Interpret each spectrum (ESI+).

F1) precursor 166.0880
77.0360:4 79.0522:5 84.9571:12 91.0536:9[C7H7+ benzyl/tropylium] 93.0688:19[C7H9+ (*Cc1ccccc1)] 103.0537:81[C8H7+ loss of CH5NO2] 104.0562:7 105.0600:3 107.0484:6[C7H7O+ loss of C2H5NO] 118.0662:3[C8H8N+ loss of CH4O2] 118.9432:2 119.0731:3 120.0811:100[C8H10N+ phenylalanine immonium] 121.0850:15
Identity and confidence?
Putatively Phenylalanine (C9H11NO2, [M+H]+): NC(Cc1ccccc1)C(=O)O. Compound class: Organic acids and derivatives / Carboxylic acids and derivatives. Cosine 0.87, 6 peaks. RT 76 s.

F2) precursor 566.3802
109.1007:10[C8H13+] 113.0707:27[C5H9N2O+] 114.0569:6[C5H8NO2+] 115.0866:15[C5H11N2O+] 147.1179:7[C11H15+] 159.0782:100[C6H11N2O3+] 159.1186:10[C12H15+] 160.0794:8 161.1342:7[C12H17+] 173.1357:6 176.1068:7[C11H14NO+] 185.1360:6 199.1510:7[C15H19+] 211.1511:7[C16H19+] 213.1658:14[C16H21+] 309.2591:12[C23H33+] 319.2441:22 337.2557:53 338.2599:16 355.2660:16[C24H35O2+] 469.3446:7[C29H45N2O3+ loss of CH7NO4] 495.3247:37[C30H43N2O4+ loss of H9NO3] 496.3248:12 513.3306:52[C30H45N2O5+ loss of 2 H2O + NH3] 514.3368:17 531.3420:6[C30H47N2O6+ loss of H2O + NH3] 548.3664:6[C30H50N3O6+ loss of H2O] 566.3761:7
Which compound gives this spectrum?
Likely formula C30H51N3O7 ([M+H]+, ion C30H52N3O7+). Likely class: Steroids and steroid derivatives. RT 236 s.

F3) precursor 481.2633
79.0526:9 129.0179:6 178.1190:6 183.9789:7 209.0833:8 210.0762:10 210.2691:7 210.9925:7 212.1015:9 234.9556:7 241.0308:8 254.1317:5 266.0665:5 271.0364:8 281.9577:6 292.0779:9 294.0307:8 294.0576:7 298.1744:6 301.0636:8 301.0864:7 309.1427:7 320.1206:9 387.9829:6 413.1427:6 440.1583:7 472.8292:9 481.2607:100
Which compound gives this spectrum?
Unknown. RT 162 s.

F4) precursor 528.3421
110.0708:58[C5H8N3+] 111.0727:3 156.0781:100[C6H10N3O2+] 157.0802:6 339.2708:2 466.3458:4 494.3413:13 495.3414:4 512.3500:99 513.3535:19 514.3587:2
What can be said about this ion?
Composition C30H46N3O5+; not identified further. Likely class: Steroids and steroid derivatives. RT 222 s.

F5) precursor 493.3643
107.0824:10[C3H11N2O2+] 109.1022:7[C8H13+] 115.0862:100[C5H11N2O+] 116.0701:53[C5H10NO2+] 116.0912:8 133.0980:33[C5H13N2O2+] 175.1174:8 177.1303:6[C12H17O+] 200.1519:7 201.1688:15 225.1677:8 266.2010:7 284.2478:12 297.2563:7 307.2431:15[C18H31N2O2+ loss of C10H18O3] 308.2468:8[C15H34NO5+ loss of C13H15N] 321.0956:7 325.2554:10 326.2766:11 403.0688:7 439.3313:25 440.3282:11 457.3489:33[C28H45N2O3+ loss of 2 H2O] 458.3656:9 475.3548:23[C28H47N2O4+ loss of H2O] 476.3517:9 477.3365:7[C27H45N2O5+ loss of CH4] 493.3712:18[C28H49N2O5+ precursor]
Identity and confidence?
Composition C28H49N2O5+; not identified further. Likely class: Steroids and steroid derivatives. RT 219 s.

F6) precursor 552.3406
110.0711:5 156.0804:11 160.0488:7[C6H7N3NaO+] 175.1193:2 178.0607:22 179.0628:4 415.2812:12 416.2869:3 433.2921:2 448.2794:4 494.3297:2 506.3046:6[C28H41N3NaO4+ loss of C2H6O] 507.3072:2 512.3515:7 513.3524:4 514.3618:2 521.4006:3 522.2817:2 524.3210:7 525.3151:4 526.3152:2 528.3098:2 530.3638:5 531.3608:3 534.3325:5[C30H45N3NaO4+ loss of H2O] 549.4036:7 550.4030:6 552.3413:100[C30H47N3NaO5+ precursor]
What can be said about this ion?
C30H47N3O5, [M+Na]+: His-CDCA or an isomer (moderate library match). CC(CCC(=O)NC(Cc1c[nH]cn1)C(=O)O)C1CCC2C3C(O)CC4CC(O)CCC4(C)C3CCC12C The spectrum does not separate it from His-HDCA (CC(CCC(=O)NC(Cc1c[nH]cn1)C(=O)O)C1CCC2C3CC(O)C4CC(O)CCC4(C)C3CCC12C). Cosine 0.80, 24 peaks. RT 247 s.

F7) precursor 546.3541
93.0420:2 110.0713:40[C5H8N3+] 137.0665:7 156.0774:100[C6H10N3O2+] 157.0810:7 333.0978:2 492.3177:5 510.3372:18[C30H44N3O4+ loss of 2 H2O] 511.3416:6 528.3421:30[C30H46N3O5+ loss of H2O] 529.3557:8 530.3450:2 546.3544:99[C30H48N3O6+ precursor]
Which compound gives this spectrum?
Likely formula C30H47N3O6 ([M+H]+, ion C30H48N3O6+). Likely class: Steroids and steroid derivatives. RT 206 s.
Possible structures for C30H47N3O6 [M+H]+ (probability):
  His-CA, CC(CCC(=O)NC(Cc1cnc[nH]1)C(=O)O)C1CCC2C3C(O)CC4CC(O)CCC4(C)C3CC(O)C12C 14%
  His-bMCA, CC(CCC(=O)NC(Cc1cnc[nH]1)C(=O)O)C1CCC2C3C(O)C(O)C4CC(O)CCC4(C)C3CCC12C (in silico) 8%
  other 78%

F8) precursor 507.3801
115.0866:100[C5H11N2O+] 116.0712:17[C5H10NO2+] 116.0885:7 121.1027:4[C9H13+] 133.0981:16[C5H13N2O2+] 135.1178:6[C10H15+] 136.1241:3 159.1184:4[C12H15+] 161.1340:8[C12H17+] 173.1361:4 175.1127:4 185.1298:3 189.1276:4[C13H17O+] 211.1521:3 213.1655:6[C16H21+] 225.1644:5[C17H21+] 255.2148:3 278.0952:7 296.1073:5 321.2582:19[C19H33N2O2+ loss of C10H18O3] 339.2716:23 453.3470:9[C29H45N2O2+ loss of 3 H2O] 454.3438:7 471.3604:12[C29H47N2O3+ loss of 2 H2O] 472.3566:4 489.3664:11[C29H49N2O4+ loss of H2O] 490.3698:5 507.3810:20[C29H51N2O5+ precursor]
What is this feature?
Likely formula C29H50N2O5 ([M+H]+, ion C29H51N2O5+). Likely class: Steroids and steroid derivatives. RT 216 s.
Possible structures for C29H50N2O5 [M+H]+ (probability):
  Ornithine-DCA, CC(CCC(=O)NC(CCCN)C(=O)O)C1CCC2C3CCC4CC(O)CCC4(C)C3CC(O)C12C (in silico) 9%
  CC(CCC(=O)NCCCC(N)C(=O)O)C1CCC2C3C(O)CC4CC(O)CCC4(C)C3CCC12C (in silico) 3%
  CC(CCC(=O)NCCCC(N)C(=O)O)C1CCC2C3CC(O)C4CC(O)CCC4(C)C3CCC12C (in silico) 3%
  other 85%

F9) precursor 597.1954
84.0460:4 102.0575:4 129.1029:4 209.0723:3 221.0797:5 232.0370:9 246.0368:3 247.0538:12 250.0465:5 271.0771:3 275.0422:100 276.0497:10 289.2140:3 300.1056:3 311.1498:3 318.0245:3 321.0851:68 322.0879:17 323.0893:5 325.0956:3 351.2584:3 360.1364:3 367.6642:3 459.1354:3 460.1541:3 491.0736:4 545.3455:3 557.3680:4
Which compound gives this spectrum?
Not annotated. RT 229 s.

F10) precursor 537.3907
84.0781:29 129.1022:43[C6H13N2O+] 130.0866:27[C6H12NO2+] 131.0875:4 133.1005:5[C10H13+] 145.1025:3[C11H13+] 147.1137:43[C6H15N2O2+] 148.1161:3 175.1505:4[C13H19+] 199.1489:3[C15H19+] 201.1683:3 211.1515:4[C16H19+] 215.1800:3[C16H23+] 239.1846:2 248.0933:2[C13H14NO4+] 270.2020:3 319.2403:3[C19H31N2O2+] 325.2592:3 337.2524:11[C19H33N2O3+] 355.2652:2[C19H35N2O4+ loss of C11H18O2] 483.3570:8[C30H47N2O3+ loss of 3 H2O] 484.3544:6 501.3710:54[C30H49N2O4+ loss of 2 H2O] 502.3709:20 503.3773:4 519.3793:42[C30H51N2O5+ loss of H2O] 520.3878:16 537.3906:100[C30H53N2O6+ precursor]
What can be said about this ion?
Likely formula C30H52N2O6 ([M+H]+, ion C30H53N2O6+). Likely class: Steroids and steroid derivatives. RT 210 s.

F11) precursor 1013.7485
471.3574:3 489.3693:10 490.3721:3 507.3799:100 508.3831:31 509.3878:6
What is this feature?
Best ion formula, uncertain: C58H101N4O10+. This ion alone may not settle the call. RT 243 s.

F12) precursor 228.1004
81.0420:4 82.0503:2 83.0581:32 93.0428:18 95.0594:10[C5H7N2+ loss of C4H7NO4] 110.0707:100[C5H8N3+ loss of C4H6O4] 111.0740:7 111.0911:5[C6H11N2+ loss of C3H3NO4] 123.0906:2 136.0508:2 138.1026:27[C7H12N3+ loss of C2H2O4] 139.0886:3 154.0615:13[C6H8N3O2+ loss of C3H6O2] 156.0775:2 182.0928:9[C8H12N3O2+ loss of CH2O2] 200.0675:2 228.1007:2[C9H14N3O4+ precursor]
What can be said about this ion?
Likely formula C9H13N3O4 ([M+H]+, ion C9H14N3O4+). Likely class: Carboxylic acids and derivatives. RT 137 s.
Possible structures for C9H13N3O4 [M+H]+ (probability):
  CC(O)C(=O)NC(Cc1cnc[nH]1)C(=O)O (in silico) 20%
  other 80%

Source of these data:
Acquired on: maXis
Material: synthetic conjugated bile acid mixture (bile acids CA, CDCA, DCA, HDCA, UDCA, muricholic acids with amino acids)
Method: maXis Q-ToF LC-MS/MS
Run type: standard
Data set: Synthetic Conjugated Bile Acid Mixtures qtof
